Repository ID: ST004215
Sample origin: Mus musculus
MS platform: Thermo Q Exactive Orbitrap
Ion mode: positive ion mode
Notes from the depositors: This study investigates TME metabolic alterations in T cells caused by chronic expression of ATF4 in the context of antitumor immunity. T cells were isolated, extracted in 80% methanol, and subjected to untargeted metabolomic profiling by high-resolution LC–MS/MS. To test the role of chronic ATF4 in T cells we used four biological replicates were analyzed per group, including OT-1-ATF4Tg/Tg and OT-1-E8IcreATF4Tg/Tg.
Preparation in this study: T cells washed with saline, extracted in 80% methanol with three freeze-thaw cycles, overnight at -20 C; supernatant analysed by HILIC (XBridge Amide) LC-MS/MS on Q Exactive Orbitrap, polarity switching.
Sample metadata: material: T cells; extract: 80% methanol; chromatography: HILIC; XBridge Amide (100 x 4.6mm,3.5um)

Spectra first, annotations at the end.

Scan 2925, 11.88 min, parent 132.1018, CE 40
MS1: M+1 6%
69.0698:4 86.0964:100[C5H12N+] 132.1015:2[C6H14NO2+ precursor]
Scan 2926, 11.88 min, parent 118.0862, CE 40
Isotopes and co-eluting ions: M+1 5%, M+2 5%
55.0545:11[C4H7+] 72.0808:100[C4H10N+] 118.0865:2[C5H12NO2+ precursor]
Scan 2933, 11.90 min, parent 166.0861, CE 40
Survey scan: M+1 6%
103.0541:6[C8H7+] 120.0807:100[C8H10N+ phenylalanine immonium] 131.0493:3
Scan 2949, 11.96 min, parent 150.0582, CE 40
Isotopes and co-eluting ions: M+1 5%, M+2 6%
56.0498:100[C3H6N+] 61.0109:49[C2H5S+] 74.0598:9[C3H8NO+] 84.0441:6[C4H6NO+] 85.0283:3[C4H5O2+] 87.0261:8[C4H7S+] 102.0549:27[C4H8NO2+] 104.0528:77[C4H10NS+] 133.0317:59[C5H9O2S+] 150.0577:4[C5H12NO2S+ precursor]
Scan 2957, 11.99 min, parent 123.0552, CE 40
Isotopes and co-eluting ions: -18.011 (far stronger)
56.0496:2[C3H6N+] 78.9557:6 80.0495:13[C5H6N+] 82.9448:2 96.0444:3[C5H6NO+] 103.1185:1 104.0704:2 105.0692:1 106.0727:1 123.0552:100[C6H7N2O+ precursor]
Scan 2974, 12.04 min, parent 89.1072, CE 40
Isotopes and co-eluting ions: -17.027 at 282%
72.0444:5 72.0808:100[C4H10N+]
Scan 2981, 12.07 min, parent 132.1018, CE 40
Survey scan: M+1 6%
69.0700:4 86.0964:100[C5H12N+]
Scan 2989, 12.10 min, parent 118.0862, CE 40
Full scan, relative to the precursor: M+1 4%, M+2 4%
55.0545:11[C4H7+] 72.0808:100[C4H10N+]
Scan 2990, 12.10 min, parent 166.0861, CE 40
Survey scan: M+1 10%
103.0541:5[C8H7+] 120.0808:100[C8H10N+] 131.0492:3[C9H7O+]
Scan 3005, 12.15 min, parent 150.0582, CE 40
56.0498:100[C3H6N+] 61.0108:50[C2H5S+] 74.0235:6[C2H4NO2+] 74.0600:9[C3H8NO+] 87.0264:11[C4H7S+] 102.0549:25[C4H8NO2+] 104.0527:88[C4H10NS+] 133.0317:49[C5H9O2S+]
Scan 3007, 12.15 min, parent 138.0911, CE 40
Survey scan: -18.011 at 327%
50.9711:8 66.0198:11 81.0322:10 86.1091:10 91.0187:9 104.9574:9 121.0648:100[C8H9O+] 121.0742:14
Scan 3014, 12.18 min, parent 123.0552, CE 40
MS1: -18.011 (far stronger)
56.0497:1[C3H6N+] 73.9022:1 78.9557:2 80.0494:12[C5H6N+] 82.9448:1 96.0444:2[C5H6NO+] 104.0707:2 105.0745:1 106.0734:2 123.0552:100[C6H7N2O+ precursor]

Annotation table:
2925 (132.1018): C6H14NO2+; most likely C6H13NO2 as [M+H]+. No structure assigned.
Structure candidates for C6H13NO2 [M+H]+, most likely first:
- Leucine, CC(C)CC(N)C(=O)O (28%)
- Isoleucine, CCC(C)C(N)C(=O)O (8%)
- something else (64%)
2926 (118.0862): The ion is C5H12NO2+.
2933 (166.0861): Phenylalanine, NC(Cc1ccccc1)C(=O)O; C9H11NO2, [M+H]+. No standard was run.
Structure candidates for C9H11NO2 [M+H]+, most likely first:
- Phenylalanine, NC(Cc1ccccc1)C(=O)O (94%)
- something else (6%)
2949 (150.0582): [M+H]+ of Methionine (C5H11NO2S); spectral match. O=C(O)C(N)CCSC
2957 (123.0552): Nicotinamide, NC(=O)c1cccnc1; C6H6N2O, [M+H]+. No standard was run.
Structure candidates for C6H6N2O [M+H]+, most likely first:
- Nicotinamide, NC(=O)c1cccnc1 (92%)
- something else (8%)
2974 (89.1072): C4H13N2+; most likely C4H12N2 as [M+H]+. No structure assigned.
Structure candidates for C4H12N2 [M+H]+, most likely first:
- Putrescine, NCCCCN (8%)
- 1,1-Dimethylethylenediamine, CN(C)CCN (6%)
- N'-methylpropane-1,3-diamine, CNCCCN (4%)
- N-Ethylethylenediamine, CCNCCN (4%)
- something else (78%)
2981 (132.1018): C6H14NO2+; most likely C6H13NO2 as [M+H]+. No structure assigned.
Structure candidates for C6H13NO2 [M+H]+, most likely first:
- Leucine, CC(C)CC(N)C(=O)O (28%)
- Isoleucine, CCC(C)C(N)C(=O)O (8%)
- something else (64%)
2989 (118.0862): The ion is C5H12NO2+.
2990 (166.0861): Putatively Phenylalanine (C9H11NO2, [M+H]+): C(=O)(O)C(N)Cc1ccccc1
3005 (150.0582): Level 2: Methionine | C5H11NO2S | [M+H]+ | CSCCC(N)C(=O)O
3007 (138.0911): The ion is C8H12NO+.
3014 (123.0552): Nicotinamide, NC(=O)c1cccnc1; C6H6N2O, [M+H]+. No standard was run.
Structure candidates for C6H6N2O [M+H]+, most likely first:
- Nicotinamide, NC(=O)c1cccnc1 (92%)
- something else (8%)
